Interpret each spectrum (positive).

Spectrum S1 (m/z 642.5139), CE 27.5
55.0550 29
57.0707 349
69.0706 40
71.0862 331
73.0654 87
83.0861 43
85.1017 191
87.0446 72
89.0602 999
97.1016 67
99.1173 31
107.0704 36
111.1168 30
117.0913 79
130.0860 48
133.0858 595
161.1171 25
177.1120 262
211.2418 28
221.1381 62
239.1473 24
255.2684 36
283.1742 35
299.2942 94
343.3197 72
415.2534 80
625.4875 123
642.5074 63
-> C33H72NO10+; most likely C33H68O10 as [M+NH4]+. No structure assigned. Likely class: Organooxygen compounds. Confidence 0.96.
Structure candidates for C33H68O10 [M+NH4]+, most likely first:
30% CCCCCCCCCCCCCCCOCCOCCOCCOCCOCCOCCOCCOCCOCCO
70% something else
Peak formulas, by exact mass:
57.0707 C4H9+
69.0706 C5H9+
71.0862 C5H11+
73.0654 C4H9O+
83.0861 C6H11+
85.1017 C6H13+
87.0446 C4H7O2+
89.0602 C4H9O2+
97.1016 C7H13+
117.0913 C6H13O2+
133.0858 C6H13O3+
177.1120 C8H17O4+
221.1381 C10H21O5+
299.2942 C19H39O2+
343.3197 C21H43O3+
415.2534 C18H39O10+
625.4875 C33H69O10+ loss of NH3

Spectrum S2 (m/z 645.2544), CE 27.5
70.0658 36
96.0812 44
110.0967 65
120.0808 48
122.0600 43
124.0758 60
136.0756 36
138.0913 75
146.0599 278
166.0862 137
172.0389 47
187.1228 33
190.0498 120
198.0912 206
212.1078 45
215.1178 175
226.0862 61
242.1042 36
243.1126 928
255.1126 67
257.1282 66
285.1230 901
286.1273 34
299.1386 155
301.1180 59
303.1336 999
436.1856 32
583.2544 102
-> C34H37N4O9+; most likely C34H36N4O9 as [M+H]+. No structure assigned. Likely class: Tetrapyrroles and derivatives. Confidence 0.92.
Peak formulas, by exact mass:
96.0812 C6H10N+
110.0967 C7H12N+
120.0808 C8H10N+
122.0600 C7H8NO+
124.0758 C7H10NO+
138.0913 C8H12NO+
146.0599 C9H8NO+
166.0862 C9H12NO2+
172.0389 C10H6NO2+
190.0498 C10H8NO3+
198.0912 C13H12NO+
212.1078 C14H14NO+
215.1178 C13H15N2O+
226.0862 C14H12NO2+
243.1126 C14H15N2O2+
255.1126 C15H15N2O2+
257.1282 C15H17N2O2+
285.1230 C16H17N2O3+
299.1386 C17H19N2O3+
301.1180 C16H17N2O4+
303.1336 C16H19N2O4+
583.2544 C33H35N4O6+ loss of CH2O3

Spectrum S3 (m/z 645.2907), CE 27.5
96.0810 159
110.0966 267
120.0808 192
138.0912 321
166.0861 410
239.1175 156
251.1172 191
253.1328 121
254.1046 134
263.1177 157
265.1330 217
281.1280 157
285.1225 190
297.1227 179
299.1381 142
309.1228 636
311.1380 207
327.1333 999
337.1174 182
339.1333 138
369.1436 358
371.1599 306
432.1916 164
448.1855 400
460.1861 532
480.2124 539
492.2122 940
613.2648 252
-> C35H41N4O8+; most likely C35H40N4O8 as [M+H]+. No structure assigned. Likely class: Tetrapyrroles and derivatives. Confidence 0.99.
Structure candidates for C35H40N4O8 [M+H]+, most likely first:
30% C=CC1=C(C)C(CC2=NC(=C3c4[nH]c(Cc5[nH]c(C=O)c(C)c5CCO)c(C)c4C(=O)C3C(=O)OC)C(CCC(=O)O)C2C)NC1=O
70% something else
Peak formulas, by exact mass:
96.0810 C6H10N+
110.0966 C7H12N+
120.0808 C8H10N+
138.0912 C8H12NO+
166.0861 C9H12NO2+
239.1175 C15H15N2O+
251.1172 C16H15N2O+
254.1046 C15H14N2O2+•
263.1177 C17H15N2O+
265.1330 C17H17N2O+
281.1280 C17H17N2O2+
297.1227 C17H17N2O3+
309.1228 C18H17N2O3+
311.1380 C15H21NO6+•
327.1333 C18H19N2O4+
337.1174 C19H17N2O4+
339.1333 C19H19N2O4+
369.1436 C20H21N2O5+
371.1599 C20H23N2O5+
432.1916 C25H26N3O4+
460.1861 C26H26N3O5+
480.2124 C26H30N3O6+
492.2122 C27H30N3O6+
613.2648 C34H37N4O7+ loss of CH4O

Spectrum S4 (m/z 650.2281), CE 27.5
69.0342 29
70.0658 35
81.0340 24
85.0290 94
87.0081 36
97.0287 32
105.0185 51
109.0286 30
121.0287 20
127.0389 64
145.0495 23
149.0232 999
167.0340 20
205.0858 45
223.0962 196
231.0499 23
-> C27H40NO17+ fits the precursor and fragments; [M+NH4]+ of C27H36O17. Structure not assigned.
Peak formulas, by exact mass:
85.0290 C4H5O2+
105.0185 C3H5O4+
127.0389 C6H7O3+
149.0232 C8H5O3+
205.0858 C12H13O3+
223.0962 C12H15O4+

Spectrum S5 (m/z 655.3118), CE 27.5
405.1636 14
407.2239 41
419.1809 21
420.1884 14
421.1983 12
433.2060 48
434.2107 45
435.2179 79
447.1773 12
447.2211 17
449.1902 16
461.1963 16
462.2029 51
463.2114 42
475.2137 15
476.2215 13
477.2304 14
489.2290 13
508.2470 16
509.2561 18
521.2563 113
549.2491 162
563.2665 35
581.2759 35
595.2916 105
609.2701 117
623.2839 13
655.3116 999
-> C37H43N4O7+; most likely C37H42N4O7 as [M+H]+. No structure assigned. Likely class: Tetrapyrroles and derivatives. Confidence 0.93.
Peak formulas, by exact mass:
419.1809 C21H27N2O7+
421.1983 C21H29N2O7+
433.2060 C30H27NO2+•
447.2211 C31H29NO2+•
449.1902 C34H25O+
462.2029 C26H28N3O5+
463.2114 C28H31O6+
509.2561 C31H33N4O3+
549.2491 C33H33N4O4+
563.2665 C34H35N4O4+ loss of C3H8O3
581.2759 C34H37N4O5+ loss of C3H6O2
595.2916 C35H39N4O5+ loss of C2H4O2
609.2701 C35H37N4O6+ loss of C2H6O
655.3116 precursor

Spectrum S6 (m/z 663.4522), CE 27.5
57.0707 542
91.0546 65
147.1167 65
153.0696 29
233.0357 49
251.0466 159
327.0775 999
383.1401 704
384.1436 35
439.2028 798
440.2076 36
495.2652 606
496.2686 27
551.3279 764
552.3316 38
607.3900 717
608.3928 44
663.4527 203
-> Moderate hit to Tris(2,4-di-tert-butylphenyl)phosphate, CC(C)(C)c1ccc(OP(=O)(Oc2ccc(C(C)(C)C)cc2C(C)(C)C)Oc2ccc(C(C)(C)C)cc2C(C)(C)C)c(C(C)(C)C)c1; C42H63O4P as [M+H]+. The formula is firmer than the structure. Class: Organic acids and derivatives > Organic phosphoric acids and derivatives.
Peak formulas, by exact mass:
327.0775 C18H16O4P+
383.1401 C22H24O4P+
439.2028 C26H32O4P+
495.2652 C30H40O4P+
551.3279 C34H48O4P+
607.3900 C38H56O4P+ loss of C4H8
663.4527 precursor

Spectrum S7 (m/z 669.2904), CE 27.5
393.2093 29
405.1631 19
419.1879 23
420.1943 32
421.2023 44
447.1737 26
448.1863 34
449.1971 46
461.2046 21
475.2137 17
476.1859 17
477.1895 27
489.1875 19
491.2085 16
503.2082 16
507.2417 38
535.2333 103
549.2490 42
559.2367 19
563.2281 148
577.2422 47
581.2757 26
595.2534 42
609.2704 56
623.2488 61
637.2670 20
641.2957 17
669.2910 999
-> C37H41N4O8+; most likely C37H40N4O8 as [M+H]+. No structure assigned. Likely class: Tetrapyrroles and derivatives. Confidence 0.96.
Peak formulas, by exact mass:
419.1879 C27H23N4O+
447.1737 C34H23O+
448.1863 C25H26N3O5+
461.2046 C22H29N4O7+
476.1859 C31H26NO4+
563.2281 C33H31N4O5+
577.2422 C31H35N3O8+•
581.2757 C34H37N4O5+ loss of C3H4O3
595.2534 C34H35N4O6+ loss of C3H6O2
609.2704 C35H37N4O6+ loss of C2H4O2
623.2488 C35H35N4O7+ loss of C2H6O
637.2670 C36H37N4O7+ loss of CH4O
641.2957 C36H41N4O7+ loss of CO
669.2910 precursor

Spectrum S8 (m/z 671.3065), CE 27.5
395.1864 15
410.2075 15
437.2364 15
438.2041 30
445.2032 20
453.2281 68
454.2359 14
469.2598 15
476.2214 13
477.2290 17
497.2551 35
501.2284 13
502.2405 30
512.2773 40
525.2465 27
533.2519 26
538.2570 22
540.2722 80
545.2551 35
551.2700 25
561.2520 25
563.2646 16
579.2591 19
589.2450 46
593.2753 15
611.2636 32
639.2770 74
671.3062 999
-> C37H43N4O8+; most likely C37H42N4O8 as [M+H]+. No structure assigned. Likely class: Tetrapyrroles and derivatives. Confidence 0.93.
Structure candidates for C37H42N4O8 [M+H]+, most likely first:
10% CCC1c2cc3[nH]c(c(C(=O)C(=O)OC)c4nc(cc5[nH]c(cc(n2)C1C)c(C(C)=O)c5C)C(C)C4CCC(=O)OC)c(C(=O)OC)c3C
90% something else
Peak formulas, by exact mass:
410.2075 C23H28N3O4+
437.2364 C30H31NO2+•
438.2041 C24H28N3O5+
501.2284 C31H33O6+
502.2405 C34H32NO3+
512.2773 C28H38N3O6+
525.2465 C28H35N3O7+•
540.2722 C29H38N3O7+
579.2591 C34H35N4O5+ loss of C3H8O3
589.2450 C35H33N4O5+ loss of C2H10O3
593.2753 C35H37N4O5+ loss of C2H6O3
671.3062 precursor

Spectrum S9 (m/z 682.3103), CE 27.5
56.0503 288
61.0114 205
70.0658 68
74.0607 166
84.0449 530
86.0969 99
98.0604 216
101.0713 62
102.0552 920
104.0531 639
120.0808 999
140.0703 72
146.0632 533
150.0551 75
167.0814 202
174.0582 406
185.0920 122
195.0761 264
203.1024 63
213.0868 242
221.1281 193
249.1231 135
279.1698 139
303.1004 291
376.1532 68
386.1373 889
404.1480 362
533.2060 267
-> C31H48N5O10S+; most likely C31H47N5O10S as [M+H]+. No structure assigned. Likely class: Carboxylic acids and derivatives. Confidence 0.99.
Peak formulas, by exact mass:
56.0503 C3H6N+
61.0114 C2H5S+
70.0658 C4H8N+
74.0607 C3H8NO+
84.0449 C4H6NO+
86.0969 C5H12N+
98.0604 C5H8NO+
101.0713 C4H9N2O+
102.0552 C4H8NO2+
104.0531 C4H10NS+
120.0808 C8H10N+
140.0703 C7H10NO2+
146.0632 C6H12NOS+
150.0551 C8H8NO2+
167.0814 C8H11N2O2+
174.0582 C7H12NO2S+
185.0920 C8H13N2O3+
195.0761 C9H11N2O3+
203.1024 C8H15N2O4+
213.0868 C9H13N2O4+
221.1281 C12H17N2O2+
249.1231 C13H17N2O3+
279.1698 C15H23N2O3+
376.1532 C15H26N3O6S+
386.1373 C16H24N3O6S+
404.1480 C16H26N3O7S+
533.2060 C25H33N4O7S+

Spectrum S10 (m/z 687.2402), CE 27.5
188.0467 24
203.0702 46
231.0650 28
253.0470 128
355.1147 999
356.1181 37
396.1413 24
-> Composition C36H40NaO12+; not identified further. Confidence 0.97.
Peak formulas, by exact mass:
203.0702 C12H11O3+
253.0470 C13H10NaO4+
355.1147 C18H20NaO6+

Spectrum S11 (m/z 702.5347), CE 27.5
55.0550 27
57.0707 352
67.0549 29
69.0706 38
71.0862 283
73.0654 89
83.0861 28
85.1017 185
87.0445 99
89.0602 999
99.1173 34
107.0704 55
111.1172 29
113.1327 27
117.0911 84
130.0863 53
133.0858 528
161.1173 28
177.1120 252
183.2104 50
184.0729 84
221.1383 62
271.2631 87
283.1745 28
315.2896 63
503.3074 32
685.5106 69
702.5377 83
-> C35H76NO12+; most likely C35H72O12 as [M+NH4]+. No structure assigned. Likely class: Organooxygen compounds. Confidence 0.94.
Structure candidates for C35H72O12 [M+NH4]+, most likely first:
30% CCCCCCCCCCCCCOCCOCCOCCOCCOCCOCCOCCOCCOCCOCCOCCO
8% CC(C)CCCCCCCCCCOCCOCCOCCOCCOCCOCCOCCOCCOCCOCCOCCO
62% something else
Peak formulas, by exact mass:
57.0707 C4H9+
71.0862 C5H11+
73.0654 C4H9O+
85.1017 C6H13+
87.0445 C4H7O2+
89.0602 C4H9O2+
107.0704 C4H11O3+
117.0911 C6H13O2+
133.0858 C6H13O3+
177.1120 C8H17O4+
183.2104 C13H27+
221.1383 C10H21O5+
271.2631 C17H35O2+
315.2896 C19H39O3+
685.5106 C35H73O12+ loss of NH3
702.5377 precursor

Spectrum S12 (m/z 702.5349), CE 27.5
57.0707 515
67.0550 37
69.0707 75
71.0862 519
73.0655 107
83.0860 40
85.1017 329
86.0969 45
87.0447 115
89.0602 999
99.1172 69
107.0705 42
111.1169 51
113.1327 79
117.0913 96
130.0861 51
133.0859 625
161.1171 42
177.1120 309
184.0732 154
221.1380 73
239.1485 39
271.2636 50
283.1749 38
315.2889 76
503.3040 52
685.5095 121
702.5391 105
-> C35H76NO12+; most likely C35H72O12 as [M+NH4]+. No structure assigned. Likely class: Organooxygen compounds. Confidence 0.94.
Structure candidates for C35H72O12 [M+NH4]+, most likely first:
30% CCCCCCCCCCCCCOCCOCCOCCOCCOCCOCCOCCOCCOCCOCCOCCO
8% CC(C)CCCCCCCCCCOCCOCCOCCOCCOCCOCCOCCOCCOCCOCCOCCO
62% something else
Peak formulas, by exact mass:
57.0707 C4H9+
69.0707 C5H9+
71.0862 C5H11+
73.0655 C4H9O+
83.0860 C6H11+
85.1017 C6H13+
87.0447 C4H7O2+
89.0602 C4H9O2+
99.1172 C7H15+
107.0705 C4H11O3+
111.1169 C8H15+
113.1327 C8H17+
117.0913 C6H13O2+
133.0859 C6H13O3+
161.1171 C8H17O3+
177.1120 C8H17O4+
184.0732 C9H12O4+•
221.1380 C10H21O5+
271.2636 C17H35O2+
315.2889 C19H39O3+
685.5095 C35H73O12+ loss of NH3
702.5391 precursor

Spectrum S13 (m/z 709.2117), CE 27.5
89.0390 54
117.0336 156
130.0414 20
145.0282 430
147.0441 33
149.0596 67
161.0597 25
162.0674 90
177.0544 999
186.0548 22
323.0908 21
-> Composition C36H37O15+; not identified further. Confidence 0.97.
Peak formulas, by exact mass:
89.0390 C7H5+
117.0336 C8H5O+
145.0282 C9H5O2+
149.0596 C9H9O2+
177.0544 C10H9O3+

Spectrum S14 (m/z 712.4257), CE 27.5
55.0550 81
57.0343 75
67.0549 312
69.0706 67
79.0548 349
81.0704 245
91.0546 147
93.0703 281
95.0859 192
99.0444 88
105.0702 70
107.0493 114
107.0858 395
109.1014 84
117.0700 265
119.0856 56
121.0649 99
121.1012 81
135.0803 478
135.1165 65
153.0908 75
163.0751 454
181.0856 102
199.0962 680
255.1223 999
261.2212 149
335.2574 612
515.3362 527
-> C37H62NO12+; most likely C37H58O12 as [M+NH4]+. No structure assigned. Confidence 0.94.
Peak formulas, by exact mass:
55.0550 C4H7+
57.0343 C3H5O+
67.0549 C5H7+
69.0706 C5H9+
79.0548 C6H7+
81.0704 C6H9+
91.0546 C7H7+
93.0703 C7H9+
95.0859 C7H11+
99.0444 C5H7O2+
105.0702 C8H9+
107.0493 C7H7O+
107.0858 C8H11+
109.1014 C8H13+
117.0700 C9H9+
119.0856 C9H11+
121.0649 C8H9O+
121.1012 C9H13+
135.0803 C9H11O+
135.1165 C10H15+
153.0908 C9H13O2+
163.0751 C10H11O2+
181.0856 C10H13O3+
199.0962 C10H15O4+
255.1223 C13H19O5+
261.2212 C18H29O+
335.2574 C21H35O3+
515.3362 C31H47O6+

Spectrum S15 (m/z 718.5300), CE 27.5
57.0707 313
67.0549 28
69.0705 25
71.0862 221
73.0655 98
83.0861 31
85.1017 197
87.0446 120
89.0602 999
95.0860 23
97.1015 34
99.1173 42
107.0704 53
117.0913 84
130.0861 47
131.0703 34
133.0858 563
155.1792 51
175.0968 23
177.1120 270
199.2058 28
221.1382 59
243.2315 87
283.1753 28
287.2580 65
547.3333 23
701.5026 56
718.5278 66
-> C35H76NO13+; most likely C35H72O13 as [M+NH4]+. No structure assigned. Likely class: Organooxygen compounds. Confidence 0.99.
Structure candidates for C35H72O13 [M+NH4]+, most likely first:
48% CCCCCCCCCCCOCCOCCOCCOCCOCCOCCOCCOCCOCCOCCOCCOCCO
52% something else
Peak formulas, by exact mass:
57.0707 C4H9+
71.0862 C5H11+
73.0655 C4H9O+
85.1017 C6H13+
87.0446 C4H7O2+
89.0602 C4H9O2+
99.1173 C7H15+
107.0704 C4H11O3+
117.0913 C6H13O2+
133.0858 C6H13O3+
155.1792 C11H23+
177.1120 C8H17O4+
221.1382 C10H21O5+
243.2315 C15H31O2+
287.2580 C17H35O3+
701.5026 C35H73O13+ loss of NH3
718.5278 precursor

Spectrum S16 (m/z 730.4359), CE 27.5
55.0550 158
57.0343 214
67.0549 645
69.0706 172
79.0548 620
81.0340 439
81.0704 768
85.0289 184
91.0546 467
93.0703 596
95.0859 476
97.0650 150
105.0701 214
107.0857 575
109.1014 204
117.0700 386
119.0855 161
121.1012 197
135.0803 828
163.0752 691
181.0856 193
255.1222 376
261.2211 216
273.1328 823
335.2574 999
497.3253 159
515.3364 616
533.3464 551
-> C37H64NO13+; most likely C37H60O13 as [M+NH4]+. No structure assigned. Confidence 0.91.
Peak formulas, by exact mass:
55.0550 C4H7+
57.0343 C3H5O+
67.0549 C5H7+
69.0706 C5H9+
79.0548 C6H7+
81.0340 C5H5O+
81.0704 C6H9+
85.0289 C4H5O2+
91.0546 C7H7+
93.0703 C7H9+
95.0859 C7H11+
97.0650 C6H9O+
105.0701 C8H9+
107.0857 C8H11+
109.1014 C8H13+
117.0700 C9H9+
119.0855 C9H11+
121.1012 C9H13+
135.0803 C9H11O+
163.0752 C10H11O2+
181.0856 C10H13O3+
255.1222 C13H19O5+
261.2211 C18H29O+
273.1328 C13H21O6+
335.2574 C21H35O3+
533.3464 C31H49O7+

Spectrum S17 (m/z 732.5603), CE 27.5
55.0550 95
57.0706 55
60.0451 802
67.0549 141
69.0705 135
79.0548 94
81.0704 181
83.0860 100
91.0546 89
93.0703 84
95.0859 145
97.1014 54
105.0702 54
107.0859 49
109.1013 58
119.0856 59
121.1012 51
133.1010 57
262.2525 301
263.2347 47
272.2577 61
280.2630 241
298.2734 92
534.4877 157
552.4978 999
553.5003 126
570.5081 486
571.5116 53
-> C40H78NO10+; most likely C40H77NO10 as [M+H]+. No structure assigned. Likely class: Sphingolipids. Confidence 0.97.
Peak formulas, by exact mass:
55.0550 C4H7+
57.0706 C4H9+
60.0451 C2H6NO+
67.0549 C5H7+
69.0705 C5H9+
79.0548 C6H7+
81.0704 C6H9+
83.0860 C6H11+
91.0546 C7H7+
93.0703 C7H9+
95.0859 C7H11+
97.1014 C7H13+
105.0702 C8H9+
107.0859 C8H11+
109.1013 C8H13+
119.0856 C9H11+
121.1012 C9H13+
133.1010 C10H13+
262.2525 C18H32N+
272.2577 C16H34NO2+
280.2630 C18H34NO+
298.2734 C18H36NO2+
534.4877 C34H64NO3+
552.4978 C34H66NO4+
570.5081 C34H68NO5+

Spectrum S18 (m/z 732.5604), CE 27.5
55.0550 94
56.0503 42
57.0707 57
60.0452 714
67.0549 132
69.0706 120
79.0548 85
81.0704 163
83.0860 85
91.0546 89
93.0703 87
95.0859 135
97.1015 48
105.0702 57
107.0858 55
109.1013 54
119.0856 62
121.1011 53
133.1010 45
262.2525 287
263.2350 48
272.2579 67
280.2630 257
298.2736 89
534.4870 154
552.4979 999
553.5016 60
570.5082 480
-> C40H78NO10+; most likely C40H77NO10 as [M+H]+. No structure assigned. Likely class: Sphingolipids. Confidence 0.97.
Peak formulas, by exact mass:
55.0550 C4H7+
56.0503 C3H6N+
57.0707 C4H9+
60.0452 C2H6NO+
67.0549 C5H7+
69.0706 C5H9+
79.0548 C6H7+
81.0704 C6H9+
83.0860 C6H11+
91.0546 C7H7+
93.0703 C7H9+
95.0859 C7H11+
97.1015 C7H13+
105.0702 C8H9+
107.0858 C8H11+
109.1013 C8H13+
119.0856 C9H11+
121.1011 C9H13+
133.1010 C10H13+
262.2525 C18H32N+
272.2579 C16H34NO2+
280.2630 C18H34NO+
298.2736 C18H36NO2+
534.4870 C34H64NO3+
552.4979 C34H66NO4+
570.5082 C34H68NO5+

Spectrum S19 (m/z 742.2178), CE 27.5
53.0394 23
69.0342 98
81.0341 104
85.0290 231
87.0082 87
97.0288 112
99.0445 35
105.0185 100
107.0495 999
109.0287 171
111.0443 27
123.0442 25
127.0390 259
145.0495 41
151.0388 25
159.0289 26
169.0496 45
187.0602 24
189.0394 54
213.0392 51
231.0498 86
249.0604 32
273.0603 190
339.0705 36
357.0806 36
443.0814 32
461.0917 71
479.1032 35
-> C32H40NO19+; most likely C32H36O19 as [M+NH4]+. No structure assigned. Confidence 0.77.
Peak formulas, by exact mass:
69.0342 C4H5O+
81.0341 C5H5O+
85.0290 C4H5O2+
87.0082 C3H3O3+
97.0288 C5H5O2+
105.0185 C3H5O4+
107.0495 C7H7O+
109.0287 C6H5O2+
127.0390 C6H7O3+
145.0495 C6H9O4+
169.0496 C8H9O4+
189.0394 C7H9O6+
213.0392 C9H9O6+
231.0498 C9H11O7+
273.0603 C11H13O8+
461.0917 C18H21O14+

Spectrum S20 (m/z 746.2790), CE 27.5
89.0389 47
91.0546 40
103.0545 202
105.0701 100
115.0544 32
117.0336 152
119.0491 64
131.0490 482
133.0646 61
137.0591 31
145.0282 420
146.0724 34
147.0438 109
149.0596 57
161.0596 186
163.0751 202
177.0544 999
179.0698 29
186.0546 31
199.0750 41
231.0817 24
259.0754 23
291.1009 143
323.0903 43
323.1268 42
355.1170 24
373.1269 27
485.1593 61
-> C40H44NO13+; most likely C40H40O13 as [M+NH4]+. No structure assigned. Confidence 0.98.
Structure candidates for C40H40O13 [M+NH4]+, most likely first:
22% COc1cc(C=CC(=O)OCC=Cc2ccc(OC(COC(=O)C=Cc3ccc(O)c(OC)c3)C(O)c3ccc(O)c(OC)c3)c(OC)c2)ccc1O (in silico)
78% something else
Peak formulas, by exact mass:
89.0389 C7H5+
91.0546 C7H7+
103.0545 C8H7+
105.0701 C8H9+
117.0336 C8H5O+
119.0491 C8H7O+
131.0490 C9H7O+
133.0646 C9H9O+
145.0282 C9H5O2+
147.0438 C9H7O2+
149.0596 C9H9O2+
161.0596 C10H9O2+
163.0751 C10H11O2+
177.0544 C10H9O3+
199.0750 C13H11O2+
291.1009 C19H15O3+
485.1593 C29H25O7+

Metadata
Study organism: Coriandrum sativum
Instrument: Q Exactive
Dataset: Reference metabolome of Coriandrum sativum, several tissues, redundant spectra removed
